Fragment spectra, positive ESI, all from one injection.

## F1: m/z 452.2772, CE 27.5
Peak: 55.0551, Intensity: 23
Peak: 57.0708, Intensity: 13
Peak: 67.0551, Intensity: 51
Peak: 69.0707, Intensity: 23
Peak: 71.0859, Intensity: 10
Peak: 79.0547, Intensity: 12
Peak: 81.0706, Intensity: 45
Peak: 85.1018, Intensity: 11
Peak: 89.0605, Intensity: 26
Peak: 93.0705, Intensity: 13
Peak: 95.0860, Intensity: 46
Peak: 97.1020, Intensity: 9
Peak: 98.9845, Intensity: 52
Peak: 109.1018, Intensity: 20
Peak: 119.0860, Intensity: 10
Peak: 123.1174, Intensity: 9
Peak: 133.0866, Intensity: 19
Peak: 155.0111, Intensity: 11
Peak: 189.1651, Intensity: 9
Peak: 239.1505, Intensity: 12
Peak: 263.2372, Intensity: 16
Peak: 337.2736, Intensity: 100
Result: The ion is C21H43NO7P+. Estimated probability 0.99.

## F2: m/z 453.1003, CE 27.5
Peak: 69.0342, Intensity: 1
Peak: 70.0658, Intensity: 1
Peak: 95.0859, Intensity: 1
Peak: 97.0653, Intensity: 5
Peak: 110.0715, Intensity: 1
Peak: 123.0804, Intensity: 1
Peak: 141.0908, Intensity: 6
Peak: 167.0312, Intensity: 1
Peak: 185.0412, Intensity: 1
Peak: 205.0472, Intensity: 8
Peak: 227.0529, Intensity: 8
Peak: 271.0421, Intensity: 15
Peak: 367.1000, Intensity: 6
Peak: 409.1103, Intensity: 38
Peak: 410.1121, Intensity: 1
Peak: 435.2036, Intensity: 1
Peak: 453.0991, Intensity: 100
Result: Ion C18H22NaO12+, likely [M+Na]+ of C18H22O12; structure open. Estimated probability 0.94.

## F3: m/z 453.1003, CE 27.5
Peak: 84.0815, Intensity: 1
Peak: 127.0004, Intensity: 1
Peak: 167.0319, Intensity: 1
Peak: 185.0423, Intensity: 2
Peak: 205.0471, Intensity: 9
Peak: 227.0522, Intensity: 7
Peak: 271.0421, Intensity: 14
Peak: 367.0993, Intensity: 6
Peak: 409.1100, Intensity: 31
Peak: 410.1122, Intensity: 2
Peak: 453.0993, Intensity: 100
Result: Ion C18H22NaO12+, likely [M+Na]+ of C18H22O12; structure open. Estimated probability 0.97.

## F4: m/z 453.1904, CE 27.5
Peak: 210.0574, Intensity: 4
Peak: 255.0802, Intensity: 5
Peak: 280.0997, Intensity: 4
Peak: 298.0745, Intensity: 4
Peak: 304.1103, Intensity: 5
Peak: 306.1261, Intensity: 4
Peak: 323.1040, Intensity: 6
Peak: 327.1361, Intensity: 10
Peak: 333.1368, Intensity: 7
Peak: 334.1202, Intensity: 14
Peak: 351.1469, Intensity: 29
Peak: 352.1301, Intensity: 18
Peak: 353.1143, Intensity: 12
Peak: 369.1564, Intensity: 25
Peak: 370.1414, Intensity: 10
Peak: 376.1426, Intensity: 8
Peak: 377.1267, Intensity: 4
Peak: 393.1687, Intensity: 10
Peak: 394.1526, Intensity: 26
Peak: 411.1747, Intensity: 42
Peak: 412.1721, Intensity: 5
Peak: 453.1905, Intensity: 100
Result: No confident match or formula.

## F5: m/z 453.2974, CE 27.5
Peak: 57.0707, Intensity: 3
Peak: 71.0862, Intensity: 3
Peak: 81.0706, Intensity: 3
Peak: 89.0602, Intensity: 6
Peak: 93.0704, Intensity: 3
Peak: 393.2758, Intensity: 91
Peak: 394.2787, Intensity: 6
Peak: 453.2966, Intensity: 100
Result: Ion C27H42NaO4+, likely [M+Na]+ of C27H42O4; structure open. Estimated probability 0.98.
Candidates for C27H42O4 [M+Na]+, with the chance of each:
  COC(=O)CCC(C)C1CCC2C3CCC4CC(OC(C)=O)CCC4(C)C3=CCC12C: 27%
  CC(=O)OC1CCC2(C)C(C1)CC(C)C1=C3C(=O)CC(C(C)CCCO)C3(C)CCC12: 3%
  other: 70%

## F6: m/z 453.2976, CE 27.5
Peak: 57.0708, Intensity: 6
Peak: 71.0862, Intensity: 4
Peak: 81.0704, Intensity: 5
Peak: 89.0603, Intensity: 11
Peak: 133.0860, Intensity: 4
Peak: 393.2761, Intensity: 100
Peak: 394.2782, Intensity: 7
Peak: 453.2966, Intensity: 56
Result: Ion C27H42NaO4+, likely [M+Na]+ of C27H42O4; structure open. Estimated probability 0.98.
Candidates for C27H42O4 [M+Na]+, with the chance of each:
  COC(=O)CCC(C)C1CCC2C3CCC4CC(OC(C)=O)CCC4(C)C3=CCC12C: 27%
  CC(=O)OC1CCC2(C)C(C1)CC(C)C1=C3C(=O)CC(C(C)CCCO)C3(C)CCC12: 3%
  other: 70%

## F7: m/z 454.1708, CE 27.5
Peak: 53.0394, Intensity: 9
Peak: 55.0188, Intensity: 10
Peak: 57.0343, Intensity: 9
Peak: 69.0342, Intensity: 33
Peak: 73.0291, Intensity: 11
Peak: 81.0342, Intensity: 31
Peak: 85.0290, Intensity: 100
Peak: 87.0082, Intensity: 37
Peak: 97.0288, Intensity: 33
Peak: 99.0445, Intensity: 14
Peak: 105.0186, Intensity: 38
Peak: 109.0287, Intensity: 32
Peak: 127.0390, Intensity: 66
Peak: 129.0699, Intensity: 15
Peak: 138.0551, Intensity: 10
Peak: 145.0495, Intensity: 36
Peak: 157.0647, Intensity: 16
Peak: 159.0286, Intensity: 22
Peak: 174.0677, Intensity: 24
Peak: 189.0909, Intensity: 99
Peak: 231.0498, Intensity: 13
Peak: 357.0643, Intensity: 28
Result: Ion C21H28NO10+, likely [M+NH4]+ of C21H24O10; structure open. Estimated probability 0.99.

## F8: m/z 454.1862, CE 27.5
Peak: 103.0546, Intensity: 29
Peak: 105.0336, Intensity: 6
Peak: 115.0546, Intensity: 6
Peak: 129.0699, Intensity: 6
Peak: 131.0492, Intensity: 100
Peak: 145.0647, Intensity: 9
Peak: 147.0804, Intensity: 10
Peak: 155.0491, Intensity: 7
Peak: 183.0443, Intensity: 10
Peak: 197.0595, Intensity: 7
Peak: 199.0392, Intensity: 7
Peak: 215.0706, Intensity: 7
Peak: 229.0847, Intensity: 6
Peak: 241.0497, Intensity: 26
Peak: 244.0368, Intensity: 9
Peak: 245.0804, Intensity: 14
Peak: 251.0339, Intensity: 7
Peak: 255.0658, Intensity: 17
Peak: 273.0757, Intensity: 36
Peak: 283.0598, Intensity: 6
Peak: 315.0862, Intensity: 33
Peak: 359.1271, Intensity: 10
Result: Tentative composition C25H28NO7+. Estimated probability 0.63.

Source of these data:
Source given for the study: Scutellaria barbata
Instrument: Q Exactive
Study: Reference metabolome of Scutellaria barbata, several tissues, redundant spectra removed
